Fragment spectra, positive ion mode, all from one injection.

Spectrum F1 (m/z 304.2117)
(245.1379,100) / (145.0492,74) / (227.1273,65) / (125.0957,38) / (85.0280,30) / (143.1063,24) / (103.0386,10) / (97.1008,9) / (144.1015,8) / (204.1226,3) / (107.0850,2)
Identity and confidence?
Composition C15H30NO5+; not identified further. Elutes at 5.8 min.
Peaks:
245.1379: C12H21O5+ (loss of C3H9N)
227.1273: C12H19O4+ (loss of C3H11NO)
145.0492: C6H9O4+
144.1015: C7H14NO2+
143.1063: C8H15O2+
125.0957: C8H13O+
103.0386: C4H7O3+
97.1008: C7H13+
85.0280: C4H5O2+

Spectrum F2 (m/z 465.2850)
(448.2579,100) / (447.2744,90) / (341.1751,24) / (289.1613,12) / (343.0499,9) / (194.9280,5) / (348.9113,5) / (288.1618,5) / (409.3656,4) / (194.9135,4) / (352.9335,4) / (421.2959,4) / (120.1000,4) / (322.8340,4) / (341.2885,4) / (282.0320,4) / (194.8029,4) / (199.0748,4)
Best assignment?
Composition C27H37N4O3+; not identified further. Elutes at 7.1 min.
Peaks:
448.2579: C27H34N3O3+ (loss of NH3)
447.2744: C27H35N4O2+ (loss of H2O)
421.2959: C26H37N4O+ (loss of CO2)

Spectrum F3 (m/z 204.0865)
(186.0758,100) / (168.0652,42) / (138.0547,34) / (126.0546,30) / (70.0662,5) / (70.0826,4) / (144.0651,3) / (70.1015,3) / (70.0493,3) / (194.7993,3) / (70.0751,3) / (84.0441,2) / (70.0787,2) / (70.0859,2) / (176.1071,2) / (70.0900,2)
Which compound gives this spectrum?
Neutral formula C8H15NO6 ([M+H-H2O]+); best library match N-acetylglucosamine, SMILES CC(=O)NC1C(O)OC(CO)C(O)C1O. Alternative with the same formula: N-Acetyl-D-Mannosamine (CC(O)=NC(C=O)C(O)C(O)C(O)CO). (Organic oxygen compounds > Organooxygen compounds). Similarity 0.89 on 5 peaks. Elutes at 6.7 min.
Peaks:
186.0758: C8H12NO4+ (loss of H2O)
168.0652: C8H10NO3+ (loss of 2 H2O)
144.0651: C6H10NO3+ (loss of C2H4O2)
138.0547: C7H8NO2+ (loss of CH6O3)
126.0546: C6H8NO2+ (loss of C2H6O3)

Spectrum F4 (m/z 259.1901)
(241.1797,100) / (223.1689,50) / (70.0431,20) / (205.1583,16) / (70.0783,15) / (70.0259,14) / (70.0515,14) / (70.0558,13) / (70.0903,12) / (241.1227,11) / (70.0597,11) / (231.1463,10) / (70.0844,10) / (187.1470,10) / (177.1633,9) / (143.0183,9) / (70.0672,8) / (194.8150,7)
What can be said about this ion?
Ion C14H27O4+, likely [M+H]+ of C14H26O4; structure open. Elutes at 7.6 min.
Candidates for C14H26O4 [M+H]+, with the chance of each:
Tetradecanedioic acid, O=C(O)CCCCCCCCCCCCC(=O)O 32%
CCC(O)(CC)C1(C)CCC(C(=O)O)C(C)(C)O1 5%
not listed 63%
Peaks:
241.1797: C14H25O3+ (loss of H2O)
223.1689: C14H23O2+ (loss of 2 H2O)
205.1583: C14H21O+ (loss of 3 H2O)
187.1470: C14H19+ (loss of H8O4)
177.1633: C13H21+ (loss of CH6O4)

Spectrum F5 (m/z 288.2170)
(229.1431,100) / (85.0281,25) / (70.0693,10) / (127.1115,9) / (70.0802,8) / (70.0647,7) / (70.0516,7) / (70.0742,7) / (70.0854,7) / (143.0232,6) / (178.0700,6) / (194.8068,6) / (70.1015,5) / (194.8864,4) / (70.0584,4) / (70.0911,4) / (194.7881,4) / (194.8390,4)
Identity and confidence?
Composition C15H30NO4+; not identified further. Elutes at 7.3 min.
Peaks:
229.1431: C12H21O4+ (loss of C3H9N)
127.1115: C8H15O+
85.0281: C4H5O2+
70.0647: C4H8N+

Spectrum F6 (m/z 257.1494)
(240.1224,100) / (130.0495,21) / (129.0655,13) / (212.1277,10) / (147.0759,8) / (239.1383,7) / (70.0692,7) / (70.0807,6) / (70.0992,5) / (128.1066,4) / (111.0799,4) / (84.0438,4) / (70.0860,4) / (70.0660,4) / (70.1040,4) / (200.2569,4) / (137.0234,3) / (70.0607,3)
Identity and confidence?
Ion C12H21N2O4+, likely [M+H]+ of C12H20N2O4; structure open. Likely class: Carboxylic acids and derivatives. Elutes at 5.8 min.
Peaks:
240.1224: C12H18NO4+ (loss of NH3)
239.1383: C12H19N2O3+ (loss of H2O)
212.1277: C11H18NO3+ (loss of CH3NO)
147.0759: C5H11N2O3+
130.0495: C5H8NO3+
129.0655: C5H9N2O2+
128.1066: C7H14NO+
111.0799: C7H11O+
84.0438: C4H6NO+

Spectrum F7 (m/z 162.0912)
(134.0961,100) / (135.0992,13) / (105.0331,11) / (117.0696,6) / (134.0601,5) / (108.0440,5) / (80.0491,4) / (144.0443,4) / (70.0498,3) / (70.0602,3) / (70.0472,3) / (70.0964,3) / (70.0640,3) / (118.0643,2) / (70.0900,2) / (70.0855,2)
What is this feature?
Composition C10H12NO+; not identified further. Elutes at 6.1 min.
Peaks:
134.0961: C9H12N+ (loss of CO)
134.0601: C8H8NO+ (loss of C2H4)
117.0696: C9H9+ (loss of CH3NO)
108.0440: C6H6NO+ (loss of C4H6)
105.0331: C7H5O+ (loss of C3H7N)

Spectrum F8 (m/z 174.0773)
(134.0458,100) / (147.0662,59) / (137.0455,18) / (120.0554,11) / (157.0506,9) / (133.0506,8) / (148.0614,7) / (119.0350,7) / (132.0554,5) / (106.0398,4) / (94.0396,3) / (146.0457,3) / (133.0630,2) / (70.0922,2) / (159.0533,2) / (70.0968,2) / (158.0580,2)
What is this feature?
Ion C8H8N5+, likely [M+H]+ of C8H7N5; structure open. Elutes at 4.4 min.
Peaks:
157.0506: C8H5N4+ (loss of NH3)
148.0614: C6H6N5+ (loss of C2H2)
147.0662: C7H7N4+ (loss of HCN)
134.0458: C5H4N5+ (loss of C3H4)
133.0506: C6H5N4+ (loss of C2H3N)
132.0554: C7H6N3+ (loss of CH2N2)
120.0554: C6H6N3+ (loss of C2H2N2)
119.0350: C5H3N4+ (loss of C3H5N)
106.0398: C5H4N3+ (loss of C3H4N2)

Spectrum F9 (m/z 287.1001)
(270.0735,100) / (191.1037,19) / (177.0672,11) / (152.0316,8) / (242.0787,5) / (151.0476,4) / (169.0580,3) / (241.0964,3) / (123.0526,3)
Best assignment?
Phenylacetylglutamine, NC(=O)CCC(NC(=O)Cc1ccccc1)C(=O)O; C13H16N2O4, [M+Na]+. No standard was run. Likely class: Carboxylic acids and derivatives. Elutes at 4.8 min.
Candidates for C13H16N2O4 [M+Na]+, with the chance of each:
Phenylacetylglutamine, NC(=O)CCC(NC(=O)Cc1ccccc1)C(=O)O 95%
not listed 5%
Peaks:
270.0735: C13H13NNaO4+ (loss of NH3)
242.0787: C12H13NNaO3+ (loss of CH3NO)
191.1037: C10H16NaO2+ (loss of C3N2O2)
152.0316: C5H7NNaO3+

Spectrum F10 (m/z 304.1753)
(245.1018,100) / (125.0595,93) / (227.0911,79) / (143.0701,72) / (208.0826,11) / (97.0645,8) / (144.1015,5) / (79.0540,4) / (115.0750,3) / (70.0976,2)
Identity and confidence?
Composition C14H26NO6+; not identified further. Elutes at 3.9 min.
Peaks:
245.1018: C11H17O6+ (loss of C3H9N)
227.0911: C11H15O5+ (loss of C3H11NO)
144.1015: C7H14NO2+
143.0701: C7H11O3+
125.0595: C7H9O2+
97.0645: C6H9O+

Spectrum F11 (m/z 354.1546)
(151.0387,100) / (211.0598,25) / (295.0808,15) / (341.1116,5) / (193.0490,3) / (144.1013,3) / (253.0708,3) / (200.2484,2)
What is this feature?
Composition C17H24NO7+; not identified further. Elutes at 4.3 min.
Peaks:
295.0808: C14H15O7+ (loss of C3H9N)
211.0598: C10H11O5+
151.0387: C8H7O3+

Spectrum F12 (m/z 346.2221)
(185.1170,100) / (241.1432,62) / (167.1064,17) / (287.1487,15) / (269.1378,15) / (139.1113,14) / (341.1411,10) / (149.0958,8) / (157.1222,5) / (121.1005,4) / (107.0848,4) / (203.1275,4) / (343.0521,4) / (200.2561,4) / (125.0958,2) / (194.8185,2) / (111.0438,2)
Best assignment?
Ion C17H32NO6+, likely [M+NH4]+ of C17H28O6; structure open. Elutes at 5.8 min.
Peaks:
287.1487: C14H23O6+ (loss of C3H9N)
269.1378: C14H21O5+ (loss of C3H11NO)
241.1432: C13H21O4+
185.1170: C10H17O3+
167.1064: C10H15O2+
157.1222: C9H17O2+
149.0958: C10H13O+
139.1113: C9H15O+
121.1005: C9H13+

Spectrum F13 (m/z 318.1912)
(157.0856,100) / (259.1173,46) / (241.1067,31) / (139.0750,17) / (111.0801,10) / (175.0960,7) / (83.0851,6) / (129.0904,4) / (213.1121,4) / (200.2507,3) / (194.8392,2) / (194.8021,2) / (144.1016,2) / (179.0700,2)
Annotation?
Composition C15H28NO6+; not identified further. Likely class: Fatty Acyls. Elutes at 4.7 min.
Peaks:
259.1173: C12H19O6+ (loss of C3H9N)
241.1067: C12H17O5+ (loss of C3H11NO)
175.0960: C8H15O4+
157.0856: C8H13O3+
139.0750: C8H11O2+
129.0904: C7H13O2+
111.0801: C7H11O+
83.0851: C6H11+

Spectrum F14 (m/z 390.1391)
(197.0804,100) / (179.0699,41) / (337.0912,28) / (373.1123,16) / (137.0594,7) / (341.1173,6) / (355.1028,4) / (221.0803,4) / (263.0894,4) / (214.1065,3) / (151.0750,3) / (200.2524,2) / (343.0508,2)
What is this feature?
Ion C16H24NO10+, likely [M+NH4]+ of C16H20O10; structure open. Likely class: Organooxygen compounds. Elutes at 5.0 min.
Peaks:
373.1123: C16H21O10+ (loss of NH3)
355.1028: C16H19O9+ (loss of H2O + NH3)
337.0912: C16H17O8+ (loss of 2 H2O + NH3)
221.0803: C12H13O4+
197.0804: C10H13O4+
179.0699: C10H11O3+
137.0594: C8H9O2+

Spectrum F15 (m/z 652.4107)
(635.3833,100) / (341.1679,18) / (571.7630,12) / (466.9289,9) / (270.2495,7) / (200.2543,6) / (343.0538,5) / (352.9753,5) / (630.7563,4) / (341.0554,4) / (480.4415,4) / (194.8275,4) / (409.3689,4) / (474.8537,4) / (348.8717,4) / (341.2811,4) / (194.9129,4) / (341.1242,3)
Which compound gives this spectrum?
No annotation. Elutes at 5.9 min.

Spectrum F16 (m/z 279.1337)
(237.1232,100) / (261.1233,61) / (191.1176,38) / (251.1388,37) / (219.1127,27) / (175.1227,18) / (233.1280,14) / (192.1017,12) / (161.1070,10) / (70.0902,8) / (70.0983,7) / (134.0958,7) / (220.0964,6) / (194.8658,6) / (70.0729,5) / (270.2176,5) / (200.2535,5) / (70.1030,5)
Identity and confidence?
Ion C14H19N2O4+, likely [M+H]+ of C14H18N2O4; structure open. Elutes at 5.1 min.
Peaks:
261.1233: C14H17N2O3+ (loss of H2O)
251.1388: C13H19N2O3+ (loss of CO)
237.1232: C12H17N2O3+ (loss of C2H2O)
233.1280: C13H17N2O2+ (loss of CH2O2)
220.0964: C12H14NO3+ (loss of C2H5NO)
219.1127: C12H15N2O2+ (loss of C2H4O2)
192.1017: C11H14NO2+ (loss of C3H5NO2)
191.1176: C11H15N2O+ (loss of C3H4O3)
175.1227: C11H15N2+
161.1070: C10H13N2+
134.0958: C9H12N+

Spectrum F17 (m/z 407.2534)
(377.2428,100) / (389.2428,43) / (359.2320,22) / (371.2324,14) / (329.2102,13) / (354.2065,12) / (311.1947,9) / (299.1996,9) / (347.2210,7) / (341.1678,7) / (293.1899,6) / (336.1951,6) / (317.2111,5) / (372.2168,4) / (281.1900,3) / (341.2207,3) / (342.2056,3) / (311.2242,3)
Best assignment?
Ion C22H35N2O5+, likely [M+H]+ of C22H34N2O5; structure open. Elutes at 7.3 min.
Peaks:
389.2428: C22H33N2O4+ (loss of H2O)
377.2428: C21H33N2O4+ (loss of CH2O)
372.2168: C22H30NO4+ (loss of H2O + NH3)
371.2324: C22H31N2O3+ (loss of 2 H2O)
359.2320: C21H31N2O3+ (loss of CH4O2)
354.2065: C22H28NO3+ (loss of 2 H2O + NH3)
347.2210: C21H31O4+ (loss of CH4N2O)
336.1951: C22H26NO2+ (loss of H9NO3)
329.2102: C21H29O3+ (loss of CH6N2O2)
317.2111: C20H29O3+ (loss of C2H6N2O2)
311.1947: C16H27N2O4+ (loss of C6H8O)
299.1996: C20H27O2+
293.1899: C21H25O+

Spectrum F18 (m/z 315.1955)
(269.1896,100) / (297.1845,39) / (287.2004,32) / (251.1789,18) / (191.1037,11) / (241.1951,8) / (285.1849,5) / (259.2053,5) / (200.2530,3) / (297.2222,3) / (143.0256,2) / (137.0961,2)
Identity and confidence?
Composition C20H27O3+; not identified further. Elutes at 6.2 min.
Peaks:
297.1845: C20H25O2+ (loss of H2O)
287.2004: C19H27O2+ (loss of CO)
285.1849: C19H25O2+ (loss of CH2O)
269.1896: C19H25O+ (loss of CH2O2)
259.2053: C18H27O+ (loss of C2O2)
251.1789: C19H23+ (loss of CH2O2 + H2O)
241.1951: C18H25+ (loss of C2H2O3)

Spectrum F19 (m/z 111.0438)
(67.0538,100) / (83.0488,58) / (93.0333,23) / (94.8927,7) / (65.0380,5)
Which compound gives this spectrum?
Ion C6H7O2+, likely [M+H]+ of C6H6O2; structure open. Elutes at 4.5 min.
Peaks:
93.0333: C6H5O+ (loss of H2O)
83.0488: C5H7O+ (loss of CO)
67.0538: C5H7+ (loss of CO2)
65.0380: C5H5+ (loss of CH2O2)

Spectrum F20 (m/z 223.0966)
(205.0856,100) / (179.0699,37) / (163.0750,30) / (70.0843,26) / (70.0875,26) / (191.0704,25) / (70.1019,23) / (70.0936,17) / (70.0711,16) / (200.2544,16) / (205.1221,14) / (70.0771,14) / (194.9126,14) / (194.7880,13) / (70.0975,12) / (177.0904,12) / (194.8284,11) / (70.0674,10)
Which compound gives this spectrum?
Composition C12H15O4+; not identified further. Elutes at 5.1 min.
Candidates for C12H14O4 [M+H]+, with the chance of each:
dimecrotic acid, COc1ccc(C(C)=CC(=O)O)c(OC)c1 17%
Decarboxydihydrocitrinone, Cc1c(O)cc(O)c2c1C(C)C(C)OC2=O 4%
7,8-dihydroxy-3,5,7-trimethyl-8H-isochromen-6-one, CC1=CC2=C(C)C(=O)C(C)(O)C(O)C2=CO1 4%
not listed 75%
Peaks:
205.0856: C12H13O3+ (loss of H2O)
191.0704: C11H11O3+ (loss of CH4O)
179.0699: C10H11O3+ (loss of C2H4O)
177.0904: C11H13O2+ (loss of CH2O2)
163.0750: C10H11O2+ (loss of C2H4O2)

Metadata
Sample origin: Homo sapiens
MS platform: LTQ Orbitrap
Time: 48 h
Material: urine
Treatment: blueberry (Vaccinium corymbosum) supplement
Method: positive ionization, DDA, LTQ Orbitrap
Study: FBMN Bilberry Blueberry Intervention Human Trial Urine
